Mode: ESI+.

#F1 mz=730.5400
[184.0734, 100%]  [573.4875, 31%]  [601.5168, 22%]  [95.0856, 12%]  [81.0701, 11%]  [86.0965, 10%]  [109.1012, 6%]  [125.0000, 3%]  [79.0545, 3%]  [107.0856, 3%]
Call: Lipid: PC 32:2 (C40H76NO8P, [M+H]+). tR 5.5 min.
Assigned peaks: 81.0701: C6H9+; 86.0965: C5H12N+; 95.0856: C7H11+; 109.1012: C8H13+; 184.0734: C5H15NO4P+; 573.4875: C37H65O4+ (loss of C3H12NO4P); 601.5168: C39H69O4+ (loss of CH8NO4P)

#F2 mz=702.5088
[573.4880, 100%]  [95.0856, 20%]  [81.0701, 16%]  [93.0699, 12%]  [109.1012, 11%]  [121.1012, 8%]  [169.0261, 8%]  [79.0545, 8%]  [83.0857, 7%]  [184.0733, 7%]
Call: Composition C38H73NO8P+; not identified further. Likely class: Glycerophospholipids. tR 5.5 min.
Assigned peaks: 79.0545: C6H7+; 81.0701: C6H9+; 83.0857: C6H11+; 93.0699: C7H9+; 95.0856: C7H11+; 109.1012: C8H13+; 121.1012: C9H13+; 169.0261: C4H10O5P+; 184.0733: C5H15NO4P+; 573.4880: C37H65O4+ (loss of CH8NO4P)

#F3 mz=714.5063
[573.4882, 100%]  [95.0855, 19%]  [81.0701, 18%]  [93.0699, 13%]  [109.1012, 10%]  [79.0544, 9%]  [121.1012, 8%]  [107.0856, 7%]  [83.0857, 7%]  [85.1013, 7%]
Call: PE 34:3, C39H72NO8P, [M+H]+; phosphatidylethanolamine by its class-specific fragments. tR 5.5 min.
Assigned peaks: 79.0544: C6H7+; 81.0701: C6H9+; 83.0857: C6H11+; 85.1013: C6H13+; 93.0699: C7H9+; 95.0855: C7H11+; 107.0856: C8H11+; 109.1012: C8H13+; 121.1012: C9H13+; 573.4882: C37H65O4+ (loss of C2H8NO4P)

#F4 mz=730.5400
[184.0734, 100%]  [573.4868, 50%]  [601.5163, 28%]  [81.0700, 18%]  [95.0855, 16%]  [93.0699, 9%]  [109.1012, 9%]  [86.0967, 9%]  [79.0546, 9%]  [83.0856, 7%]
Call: PC 32:2, C40H76NO8P, [M+H]+; phosphatidylcholine by its class-specific fragments. Sum composition; the individual chains are not resolved. tR 5.6 min.
Assigned peaks: 79.0546: C6H7+; 81.0700: C6H9+; 83.0856: C6H11+; 86.0967: C5H12N+; 93.0699: C7H9+; 95.0855: C7H11+; 109.1012: C8H13+; 184.0734: C5H15NO4P+; 573.4868: C37H65O4+ (loss of C3H12NO4P)

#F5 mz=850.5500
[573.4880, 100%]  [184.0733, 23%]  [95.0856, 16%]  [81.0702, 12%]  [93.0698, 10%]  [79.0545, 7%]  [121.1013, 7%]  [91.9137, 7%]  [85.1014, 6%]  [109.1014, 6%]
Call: Composition C43H81NO13P+; not identified further. Likely class: Glycerophospholipids. tR 5.6 min.
Assigned peaks: 79.0545: C6H7+; 81.0702: C6H9+; 85.1014: C6H13+; 93.0698: C7H9+; 95.0856: C7H11+; 109.1014: C8H13+; 121.1013: C9H13+; 184.0733: C5H15NO4P+; 573.4880: C37H65O4+

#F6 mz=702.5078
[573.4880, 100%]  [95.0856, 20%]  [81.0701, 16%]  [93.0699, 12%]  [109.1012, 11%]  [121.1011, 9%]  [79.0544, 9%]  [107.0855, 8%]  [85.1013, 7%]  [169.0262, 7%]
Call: Composition C38H73NO8P+; not identified further. Likely class: Glycerophospholipids. tR 5.6 min.
Assigned peaks: 79.0544: C6H7+; 81.0701: C6H9+; 85.1013: C6H13+; 93.0699: C7H9+; 95.0856: C7H11+; 107.0855: C8H11+; 109.1012: C8H13+; 121.1011: C9H13+; 169.0262: C4H10O5P+; 573.4880: C37H65O4+ (loss of CH8NO4P)

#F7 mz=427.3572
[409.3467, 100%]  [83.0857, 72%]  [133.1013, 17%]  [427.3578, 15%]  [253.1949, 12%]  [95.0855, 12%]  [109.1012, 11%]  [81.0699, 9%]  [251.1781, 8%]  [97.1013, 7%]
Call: C29H47O2+; most likely C29H46O2 as [M+H]+. No structure assigned. Likely class: Steroids and steroid derivatives. tR 5.6 min.
Assigned peaks: 81.0699: C6H9+; 83.0857: C6H11+; 95.0855: C7H11+; 97.1013: C7H13+; 109.1012: C8H13+; 133.1013: C10H13+; 253.1949: C19H25+ (loss of C10H22O2); 409.3467: C29H45O+ (loss of H2O); 427.3578: precursor

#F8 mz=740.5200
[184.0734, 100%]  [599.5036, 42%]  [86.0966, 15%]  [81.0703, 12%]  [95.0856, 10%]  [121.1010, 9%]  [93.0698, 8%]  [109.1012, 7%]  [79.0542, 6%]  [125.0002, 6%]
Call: Composition C41H75NO8P+; not identified further. Likely class: Glycerophospholipids. tR 5.7 min.
Assigned peaks: 79.0542: C6H7+; 81.0703: C6H9+; 86.0966: C5H12N+; 93.0698: C7H9+; 95.0856: C7H11+; 109.1012: C8H13+; 121.1010: C9H13+; 125.0002: C2H6O4P+; 184.0734: C5H15NO4P+; 599.5036: C39H67O4+ (loss of C2H8NO4P)

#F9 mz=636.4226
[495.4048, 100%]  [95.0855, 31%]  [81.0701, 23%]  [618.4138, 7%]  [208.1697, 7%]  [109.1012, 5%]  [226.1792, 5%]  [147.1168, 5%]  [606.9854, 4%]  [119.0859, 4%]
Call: Composition C32H63NO9P+; not identified further. Likely class: Glycerophospholipids. tR 5.7 min.
Assigned peaks: 81.0701: C6H9+; 95.0855: C7H11+; 109.1012: C8H13+; 119.0859: C9H11+; 147.1168: C11H15+; 208.1697: C13H22NO+; 495.4048: C30H55O5+ (loss of C2H8NO4P); 618.4138: C32H61NO8P+ (loss of H2O)

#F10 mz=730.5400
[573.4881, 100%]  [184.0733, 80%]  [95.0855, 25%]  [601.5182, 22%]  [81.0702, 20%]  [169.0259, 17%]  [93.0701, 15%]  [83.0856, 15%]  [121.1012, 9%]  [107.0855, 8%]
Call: Composition C40H77NO8P+; not identified further. Likely class: Glycerophospholipids. tR 5.7 min.
Assigned peaks: 81.0702: C6H9+; 83.0856: C6H11+; 93.0701: C7H9+; 95.0855: C7H11+; 107.0855: C8H11+; 121.1012: C9H13+; 169.0259: C4H10O5P+; 184.0733: C5H15NO4P+; 573.4881: C37H65O4+ (loss of C3H12NO4P); 601.5182: C39H69O4+ (loss of CH8NO4P)

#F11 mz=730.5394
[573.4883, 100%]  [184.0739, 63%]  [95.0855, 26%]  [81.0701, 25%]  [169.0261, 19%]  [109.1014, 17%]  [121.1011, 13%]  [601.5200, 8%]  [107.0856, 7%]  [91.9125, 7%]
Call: phosphatidylcholine; PC 32:2; C40H76NO8P; [M+H]+. tR 5.7 min.
Assigned peaks: 81.0701: C6H9+; 95.0855: C7H11+; 107.0856: C8H11+; 109.1014: C8H13+; 121.1011: C9H13+; 169.0261: C4H10O5P+; 184.0739: C5H15NO4P+; 573.4883: C37H65O4+ (loss of C3H12NO4P); 601.5200: C39H69O4+ (loss of CH8NO4P)

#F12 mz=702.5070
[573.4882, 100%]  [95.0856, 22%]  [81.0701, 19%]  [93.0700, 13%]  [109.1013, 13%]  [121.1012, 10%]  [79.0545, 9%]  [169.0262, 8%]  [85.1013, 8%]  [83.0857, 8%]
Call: Composition C38H73NO8P+; not identified further. Likely class: Glycerophospholipids. tR 5.7 min.
Assigned peaks: 79.0545: C6H7+; 81.0701: C6H9+; 83.0857: C6H11+; 85.1013: C6H13+; 93.0700: C7H9+; 95.0856: C7H11+; 109.1013: C8H13+; 121.1012: C9H13+; 169.0262: C4H10O5P+; 573.4882: C37H65O4+ (loss of CH8NO4P)

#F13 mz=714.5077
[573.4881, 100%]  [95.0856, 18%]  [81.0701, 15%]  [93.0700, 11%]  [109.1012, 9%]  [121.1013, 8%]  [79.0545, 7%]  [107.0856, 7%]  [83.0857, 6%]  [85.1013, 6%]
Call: PE 34:3, C39H72NO8P, [M+H]+; phosphatidylethanolamine by its class-specific fragments. tR 5.7 min.
Assigned peaks: 79.0545: C6H7+; 81.0701: C6H9+; 83.0857: C6H11+; 85.1013: C6H13+; 93.0700: C7H9+; 95.0856: C7H11+; 107.0856: C8H11+; 109.1012: C8H13+; 121.1013: C9H13+; 573.4881: C37H65O4+ (loss of C2H8NO4P)

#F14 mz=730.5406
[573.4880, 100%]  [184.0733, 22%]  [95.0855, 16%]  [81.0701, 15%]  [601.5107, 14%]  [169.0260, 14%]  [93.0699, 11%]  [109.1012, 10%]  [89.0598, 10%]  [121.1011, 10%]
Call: Composition C40H77NO8P+; not identified further. Likely class: Glycerophospholipids. tR 5.8 min.
Assigned peaks: 81.0701: C6H9+; 93.0699: C7H9+; 95.0855: C7H11+; 109.1012: C8H13+; 121.1011: C9H13+; 169.0260: C4H10O5P+; 184.0733: C5H15NO4P+; 573.4880: C37H65O4+ (loss of C3H12NO4P)

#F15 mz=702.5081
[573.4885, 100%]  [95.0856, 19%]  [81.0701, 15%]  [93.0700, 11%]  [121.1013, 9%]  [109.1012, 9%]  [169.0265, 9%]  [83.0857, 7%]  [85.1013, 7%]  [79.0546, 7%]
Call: Composition C38H73NO8P+; not identified further. Likely class: Glycerophospholipids. tR 5.8 min.
Assigned peaks: 79.0546: C6H7+; 81.0701: C6H9+; 83.0857: C6H11+; 85.1013: C6H13+; 93.0700: C7H9+; 95.0856: C7H11+; 109.1012: C8H13+; 121.1013: C9H13+; 169.0265: C4H10O5P+; 573.4885: C37H65O4+ (loss of CH8NO4P)

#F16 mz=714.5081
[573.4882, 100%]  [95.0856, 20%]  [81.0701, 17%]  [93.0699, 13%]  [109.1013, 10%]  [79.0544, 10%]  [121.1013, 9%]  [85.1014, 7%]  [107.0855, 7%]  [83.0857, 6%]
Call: [M+H]+ of PE 34:3, C39H72NO8P (rule-based lipid annotation). Only the total of carbons and double bonds is known. tR 5.8 min.
Assigned peaks: 79.0544: C6H7+; 81.0701: C6H9+; 83.0857: C6H11+; 85.1014: C6H13+; 93.0699: C7H9+; 95.0856: C7H11+; 107.0855: C8H11+; 109.1013: C8H13+; 121.1013: C9H13+; 573.4882: C37H65O4+ (loss of C2H8NO4P)

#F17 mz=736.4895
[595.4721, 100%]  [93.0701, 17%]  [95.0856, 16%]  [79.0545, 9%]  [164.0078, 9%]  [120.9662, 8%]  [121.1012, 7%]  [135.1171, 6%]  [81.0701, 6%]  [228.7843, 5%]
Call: [M+H]+ of PE 36:6, C41H70NO8P (rule-based lipid annotation). tR 5.9 min.
Assigned peaks: 79.0545: C6H7+; 81.0701: C6H9+; 93.0701: C7H9+; 95.0856: C7H11+; 121.1012: C9H13+; 135.1171: C10H15+; 595.4721: C39H63O4+ (loss of C2H8NO4P)

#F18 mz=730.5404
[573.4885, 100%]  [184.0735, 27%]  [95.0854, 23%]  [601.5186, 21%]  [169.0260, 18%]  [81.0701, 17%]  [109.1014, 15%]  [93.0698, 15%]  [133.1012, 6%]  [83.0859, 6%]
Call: Composition C40H77NO8P+; not identified further. Likely class: Glycerophospholipids. tR 5.9 min.
Assigned peaks: 81.0701: C6H9+; 83.0859: C6H11+; 93.0698: C7H9+; 95.0854: C7H11+; 109.1014: C8H13+; 133.1012: C10H13+; 169.0260: C4H10O5P+; 184.0735: C5H15NO4P+; 573.4885: C37H65O4+ (loss of C3H12NO4P); 601.5186: C39H69O4+ (loss of CH8NO4P)

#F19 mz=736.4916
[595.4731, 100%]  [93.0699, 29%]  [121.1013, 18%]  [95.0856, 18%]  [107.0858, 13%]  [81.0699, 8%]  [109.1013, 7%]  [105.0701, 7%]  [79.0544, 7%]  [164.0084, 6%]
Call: PE 36:6, C41H70NO8P, [M+H]+; phosphatidylethanolamine by its class-specific fragments. tR 5.9 min.
Assigned peaks: 79.0544: C6H7+; 81.0699: C6H9+; 93.0699: C7H9+; 95.0856: C7H11+; 105.0701: C8H9+; 107.0858: C8H11+; 109.1013: C8H13+; 121.1013: C9H13+; 595.4731: C39H63O4+ (loss of C2H8NO4P)

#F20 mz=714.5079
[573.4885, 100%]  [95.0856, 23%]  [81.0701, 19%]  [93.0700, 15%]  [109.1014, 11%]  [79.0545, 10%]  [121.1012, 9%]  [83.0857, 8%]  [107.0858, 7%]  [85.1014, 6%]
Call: [M+H]+ of PE 34:3, C39H72NO8P (rule-based lipid annotation). tR 5.9 min.
Assigned peaks: 79.0545: C6H7+; 81.0701: C6H9+; 83.0857: C6H11+; 85.1014: C6H13+; 93.0700: C7H9+; 95.0856: C7H11+; 107.0858: C8H11+; 109.1014: C8H13+; 121.1012: C9H13+; 573.4885: C37H65O4+ (loss of C2H8NO4P)

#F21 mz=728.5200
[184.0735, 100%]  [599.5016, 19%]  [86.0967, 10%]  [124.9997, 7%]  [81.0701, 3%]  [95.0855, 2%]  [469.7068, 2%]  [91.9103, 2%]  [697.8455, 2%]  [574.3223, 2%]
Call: [M+H]+ of PC 32:3, C40H74NO8P (rule-based lipid annotation). tR 5.9 min.
Assigned peaks: 86.0967: C5H12N+; 124.9997: C2H6O4P+; 184.0735: C5H15NO4P+; 599.5016: C39H67O4+ (loss of CH8NO4P)

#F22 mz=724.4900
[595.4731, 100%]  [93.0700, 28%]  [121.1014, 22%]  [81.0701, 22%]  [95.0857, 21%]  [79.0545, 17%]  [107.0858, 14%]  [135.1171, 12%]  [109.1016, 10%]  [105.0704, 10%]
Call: Composition C38H72NNaO8P+; not identified further. Another ion of the same compound would help confirm this. tR 6.0 min.
Assigned peaks: 79.0545: C6H7+; 81.0701: C6H9+; 93.0700: C7H9+; 95.0857: C7H11+; 105.0704: C8H9+; 107.0858: C8H11+; 109.1016: C8H13+; 121.1014: C9H13+; 135.1171: C10H15+

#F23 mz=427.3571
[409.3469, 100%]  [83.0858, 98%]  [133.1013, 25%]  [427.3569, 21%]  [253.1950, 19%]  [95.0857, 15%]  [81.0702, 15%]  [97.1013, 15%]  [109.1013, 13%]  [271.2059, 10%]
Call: C29H47O2+; most likely C29H46O2 as [M+H]+. No structure assigned. Likely class: Steroids and steroid derivatives. tR 6.0 min.
Assigned peaks: 81.0702: C6H9+; 83.0858: C6H11+; 95.0857: C7H11+; 97.1013: C7H13+; 109.1013: C8H13+; 133.1013: C10H13+; 253.1950: C19H25+ (loss of C10H22O2); 271.2059: C19H27O+ (loss of C10H20O); 409.3469: C29H45O+ (loss of H2O); 427.3569: precursor
Possible structures for C29H46O2 [M+H]+ (probability): 7-Oxostigmasterol, CCC(C=CC(C)C1CCC2C3C(=O)C=C4CC(O)CCC4(C)C3CCC12C)C(C)C 0.16; 6-Hydroxystigmasta-4,22-dien-3-one, CCC(C=CC(C)C1CCC2C3CC(O)C4=CC(=O)CCC4(C)C3CCC12C)C(C)C 0.13; CCC(C=CC(C)C1CCC2C3CC(=O)C4CC5OC5CC4(C)C3CCC12C)C(C)C 0.10; other 0.61

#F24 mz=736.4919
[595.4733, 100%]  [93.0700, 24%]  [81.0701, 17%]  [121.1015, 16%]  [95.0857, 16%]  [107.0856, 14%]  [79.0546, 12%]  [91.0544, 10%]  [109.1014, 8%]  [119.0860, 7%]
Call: phosphatidylethanolamine; PE 36:6; C41H70NO8P; [M+H]+. tR 6.0 min.
Assigned peaks: 79.0546: C6H7+; 81.0701: C6H9+; 91.0544: C7H7+; 93.0700: C7H9+; 95.0857: C7H11+; 107.0856: C8H11+; 109.1014: C8H13+; 119.0860: C9H11+; 121.1015: C9H13+; 595.4733: C39H63O4+ (loss of C2H8NO4P)

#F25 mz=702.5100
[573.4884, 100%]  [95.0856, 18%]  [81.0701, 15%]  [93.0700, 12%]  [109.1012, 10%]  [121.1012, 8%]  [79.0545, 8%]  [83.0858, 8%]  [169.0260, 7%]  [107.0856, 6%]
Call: Composition C38H73NO8P+; not identified further. Likely class: Glycerophospholipids. tR 6.0 min.
Assigned peaks: 79.0545: C6H7+; 81.0701: C6H9+; 83.0858: C6H11+; 93.0700: C7H9+; 95.0856: C7H11+; 107.0856: C8H11+; 109.1012: C8H13+; 121.1012: C9H13+; 169.0260: C4H10O5P+; 573.4884: C37H65O4+ (loss of CH8NO4P)

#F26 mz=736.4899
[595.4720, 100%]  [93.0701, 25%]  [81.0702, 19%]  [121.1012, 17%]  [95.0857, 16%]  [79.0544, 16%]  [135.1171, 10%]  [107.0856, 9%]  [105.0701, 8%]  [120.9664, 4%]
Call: [M+H]+ of PE 36:6, C41H70NO8P (rule-based lipid annotation). tR 6.0 min.
Assigned peaks: 79.0544: C6H7+; 81.0702: C6H9+; 93.0701: C7H9+; 95.0857: C7H11+; 105.0701: C8H9+; 107.0856: C8H11+; 121.1012: C9H13+; 135.1171: C10H15+; 595.4720: C39H63O4+ (loss of C2H8NO4P)

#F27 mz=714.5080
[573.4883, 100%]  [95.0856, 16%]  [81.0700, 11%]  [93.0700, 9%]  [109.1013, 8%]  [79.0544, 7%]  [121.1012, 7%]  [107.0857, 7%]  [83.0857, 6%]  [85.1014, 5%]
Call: [M+H]+ of PE 34:3, C39H72NO8P (rule-based lipid annotation). Sum composition; the individual chains are not resolved. tR 6.0 min.
Assigned peaks: 79.0544: C6H7+; 81.0700: C6H9+; 83.0857: C6H11+; 85.1014: C6H13+; 93.0700: C7H9+; 95.0856: C7H11+; 107.0857: C8H11+; 109.1013: C8H13+; 121.1012: C9H13+; 573.4883: C37H65O4+ (loss of C2H8NO4P)

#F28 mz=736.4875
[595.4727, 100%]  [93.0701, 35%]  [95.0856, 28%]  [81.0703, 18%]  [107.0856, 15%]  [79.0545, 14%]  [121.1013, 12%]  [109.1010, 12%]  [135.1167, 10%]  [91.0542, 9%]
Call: [M+H]+ of PE 36:6, C41H70NO8P (rule-based lipid annotation). tR 6.0 min.
Assigned peaks: 79.0545: C6H7+; 81.0703: C6H9+; 91.0542: C7H7+; 93.0701: C7H9+; 95.0856: C7H11+; 107.0856: C8H11+; 109.1010: C8H13+; 121.1013: C9H13+; 135.1167: C10H15+; 595.4727: C39H63O4+ (loss of C2H8NO4P)

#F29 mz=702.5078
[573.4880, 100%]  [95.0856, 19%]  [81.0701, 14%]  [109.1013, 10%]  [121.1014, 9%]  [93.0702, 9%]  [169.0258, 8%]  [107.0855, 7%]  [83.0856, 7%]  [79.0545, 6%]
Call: Composition C38H73NO8P+; not identified further. Likely class: Glycerophospholipids. tR 6.1 min.
Assigned peaks: 79.0545: C6H7+; 81.0701: C6H9+; 83.0856: C6H11+; 93.0702: C7H9+; 95.0856: C7H11+; 107.0855: C8H11+; 109.1013: C8H13+; 121.1014: C9H13+; 169.0258: C4H10O5P+; 573.4880: C37H65O4+ (loss of CH8NO4P)

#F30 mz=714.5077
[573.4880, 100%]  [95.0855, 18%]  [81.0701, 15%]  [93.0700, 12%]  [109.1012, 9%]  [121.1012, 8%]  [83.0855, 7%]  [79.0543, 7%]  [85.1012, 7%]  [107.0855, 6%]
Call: phosphatidylethanolamine; PE 34:3; C39H72NO8P; [M+H]+. tR 6.1 min.
Assigned peaks: 79.0543: C6H7+; 81.0701: C6H9+; 83.0855: C6H11+; 85.1012: C6H13+; 93.0700: C7H9+; 95.0855: C7H11+; 107.0855: C8H11+; 109.1012: C8H13+; 121.1012: C9H13+; 573.4880: C37H65O4+ (loss of C2H8NO4P)

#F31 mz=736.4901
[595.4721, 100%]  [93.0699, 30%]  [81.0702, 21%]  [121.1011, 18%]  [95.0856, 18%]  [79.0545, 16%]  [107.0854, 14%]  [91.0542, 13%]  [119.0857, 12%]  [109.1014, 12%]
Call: [M+H]+ of PE 36:6, C41H70NO8P (rule-based lipid annotation). tR 6.1 min.
Assigned peaks: 79.0545: C6H7+; 81.0702: C6H9+; 91.0542: C7H7+; 93.0699: C7H9+; 95.0856: C7H11+; 107.0854: C8H11+; 109.1014: C8H13+; 119.0857: C9H11+; 121.1011: C9H13+; 595.4721: C39H63O4+ (loss of C2H8NO4P)

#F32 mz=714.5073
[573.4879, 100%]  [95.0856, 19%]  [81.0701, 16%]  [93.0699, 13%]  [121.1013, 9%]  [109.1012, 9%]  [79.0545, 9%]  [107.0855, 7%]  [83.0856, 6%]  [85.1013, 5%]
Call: Level 3: PE 34:3 | C39H72NO8P | [M+H]+. tR 6.2 min.
Assigned peaks: 79.0545: C6H7+; 81.0701: C6H9+; 83.0856: C6H11+; 85.1013: C6H13+; 93.0699: C7H9+; 95.0856: C7H11+; 107.0855: C8H11+; 109.1012: C8H13+; 121.1013: C9H13+; 573.4879: C37H65O4+ (loss of C2H8NO4P)

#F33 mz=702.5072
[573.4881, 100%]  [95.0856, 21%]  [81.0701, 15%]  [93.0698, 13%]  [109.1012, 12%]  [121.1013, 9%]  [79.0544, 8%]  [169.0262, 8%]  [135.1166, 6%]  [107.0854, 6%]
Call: Composition C38H73NO8P+; not identified further. Likely class: Glycerophospholipids. tR 6.2 min.
Assigned peaks: 79.0544: C6H7+; 81.0701: C6H9+; 93.0698: C7H9+; 95.0856: C7H11+; 107.0854: C8H11+; 109.1012: C8H13+; 121.1013: C9H13+; 135.1166: C10H15+; 169.0262: C4H10O5P+; 573.4881: C37H65O4+ (loss of CH8NO4P)

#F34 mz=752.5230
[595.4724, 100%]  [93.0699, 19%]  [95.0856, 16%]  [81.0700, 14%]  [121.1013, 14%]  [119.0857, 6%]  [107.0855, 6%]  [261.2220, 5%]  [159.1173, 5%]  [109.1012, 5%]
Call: Composition C42H75NO8P+; not identified further. tR 6.2 min.
Assigned peaks: 81.0700: C6H9+; 93.0699: C7H9+; 95.0856: C7H11+; 107.0855: C8H11+; 109.1012: C8H13+; 119.0857: C9H11+; 121.1013: C9H13+; 159.1173: C12H15+; 261.2220: C18H29O+

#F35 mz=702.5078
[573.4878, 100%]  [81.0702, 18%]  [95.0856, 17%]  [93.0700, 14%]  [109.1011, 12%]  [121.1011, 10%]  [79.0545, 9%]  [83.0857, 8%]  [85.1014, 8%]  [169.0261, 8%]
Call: Composition C38H73NO8P+; not identified further. Likely class: Glycerophospholipids. tR 6.3 min.
Assigned peaks: 79.0545: C6H7+; 81.0702: C6H9+; 83.0857: C6H11+; 85.1014: C6H13+; 93.0700: C7H9+; 95.0856: C7H11+; 109.1011: C8H13+; 121.1011: C9H13+; 169.0261: C4H10O5P+; 573.4878: C37H65O4+ (loss of CH8NO4P)

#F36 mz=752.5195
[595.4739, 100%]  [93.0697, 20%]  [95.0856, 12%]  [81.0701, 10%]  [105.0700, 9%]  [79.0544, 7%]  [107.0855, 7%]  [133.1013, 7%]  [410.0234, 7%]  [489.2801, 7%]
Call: Composition C42H75NO8P+; not identified further. tR 6.3 min.
Assigned peaks: 79.0544: C6H7+; 81.0701: C6H9+; 93.0697: C7H9+; 95.0856: C7H11+; 105.0700: C8H9+; 107.0855: C8H11+; 133.1013: C10H13+; 595.4739: C39H63O4+ (loss of C3H12NO4P)

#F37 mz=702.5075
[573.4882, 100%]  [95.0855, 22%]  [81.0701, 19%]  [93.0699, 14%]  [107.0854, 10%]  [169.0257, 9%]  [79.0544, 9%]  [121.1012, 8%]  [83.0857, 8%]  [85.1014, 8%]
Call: Composition C38H73NO8P+; not identified further. Likely class: Glycerophospholipids. tR 6.4 min.
Assigned peaks: 79.0544: C6H7+; 81.0701: C6H9+; 83.0857: C6H11+; 85.1014: C6H13+; 93.0699: C7H9+; 95.0855: C7H11+; 107.0854: C8H11+; 121.1012: C9H13+; 169.0257: C4H10O5P+; 573.4882: C37H65O4+ (loss of CH8NO4P)

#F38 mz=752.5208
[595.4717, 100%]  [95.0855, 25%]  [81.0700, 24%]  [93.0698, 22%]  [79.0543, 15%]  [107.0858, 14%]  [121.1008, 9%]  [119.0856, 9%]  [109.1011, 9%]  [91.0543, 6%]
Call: Composition C42H75NO8P+; not identified further. tR 6.4 min.
Assigned peaks: 79.0543: C6H7+; 81.0700: C6H9+; 91.0543: C7H7+; 93.0698: C7H9+; 95.0855: C7H11+; 107.0858: C8H11+; 109.1011: C8H13+; 119.0856: C9H11+; 121.1008: C9H13+

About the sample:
Organism: Cucumis melo
Instrument: Q Exactive
Preparation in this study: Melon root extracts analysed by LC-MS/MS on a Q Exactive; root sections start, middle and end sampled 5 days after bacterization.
Time: 5 days
Material: root, start section
Data set: bacterized roots
Keywords: Bacterized melon roots
Accession: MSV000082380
